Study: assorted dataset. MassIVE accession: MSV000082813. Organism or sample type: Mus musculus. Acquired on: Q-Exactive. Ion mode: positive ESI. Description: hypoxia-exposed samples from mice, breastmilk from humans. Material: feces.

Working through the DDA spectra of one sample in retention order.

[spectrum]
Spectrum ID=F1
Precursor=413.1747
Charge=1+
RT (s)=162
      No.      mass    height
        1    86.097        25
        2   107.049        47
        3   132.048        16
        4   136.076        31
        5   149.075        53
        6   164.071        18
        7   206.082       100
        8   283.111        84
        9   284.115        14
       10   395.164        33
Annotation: Likely formula C19H28N2O6S ([M+H]+, ion C19H29N2O6S+). Confidence 0.98.
Chance of each structure for C19H28N2O6S [M+H]+: CC(C)(CO)C(O)C(=O)NCCC(=O)NCCSC(=O)Cc1ccc(O)cc1 (in silico) (0.17); none of these (0.83)
Annotated peaks: 86.097: C5H12N+; 107.049: C7H7O+; 132.048: C5H10NOS+; 136.076: C8H10NO+; 149.075: C5H13N2OS+; 164.071: C9H10NO2+; 206.082: C11H12NO3+; 283.111: C13H19N2O3S+ loss of C6H10O3; 395.164: C19H27N2O5S+ loss of H2O

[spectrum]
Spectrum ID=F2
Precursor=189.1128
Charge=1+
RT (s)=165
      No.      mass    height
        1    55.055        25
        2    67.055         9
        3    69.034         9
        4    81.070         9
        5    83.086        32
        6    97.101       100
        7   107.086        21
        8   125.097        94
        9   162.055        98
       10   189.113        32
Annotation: The ion is C9H17O4+. Confidence 1.00.
Annotated peaks: 55.055: C4H7+ loss of C5H10O4; 67.055: C5H7+ loss of C4H10O4; 69.034: C4H5O+ loss of C5H12O3; 81.070: C6H9+ loss of C3H8O4; 83.086: C6H11+ loss of C3H6O4; 97.101: C7H13+ loss of C2H4O4; 107.086: C8H11+ loss of CH6O4; 125.097: C8H13O+ loss of CH2O2 + H2O; 189.113: C9H17O4+ precursor

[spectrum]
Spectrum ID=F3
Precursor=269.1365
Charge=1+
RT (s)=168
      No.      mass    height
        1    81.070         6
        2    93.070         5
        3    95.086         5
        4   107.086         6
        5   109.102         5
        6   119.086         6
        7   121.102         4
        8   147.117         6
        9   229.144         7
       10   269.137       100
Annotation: Likely formula C12H22O5 ([M+Na]+, ion C12H22NaO5+). This ion alone may not settle the call. Confidence 0.93.
Annotated peaks: 81.070: C6H9+ loss of C6H13NaO5; 93.070: C7H9+ loss of C5H13NaO5; 95.086: C7H11+ loss of C5H11NaO5; 107.086: C8H11+ loss of C4H11NaO5; 109.102: C8H13+ loss of C4H9NaO5; 119.086: C9H11+ loss of C3H11NaO5; 147.117: C11H15+ loss of CH7NaO5; 229.144: C12H21O4+ loss of HNaO; 269.137: C12H22NaO5+ precursor
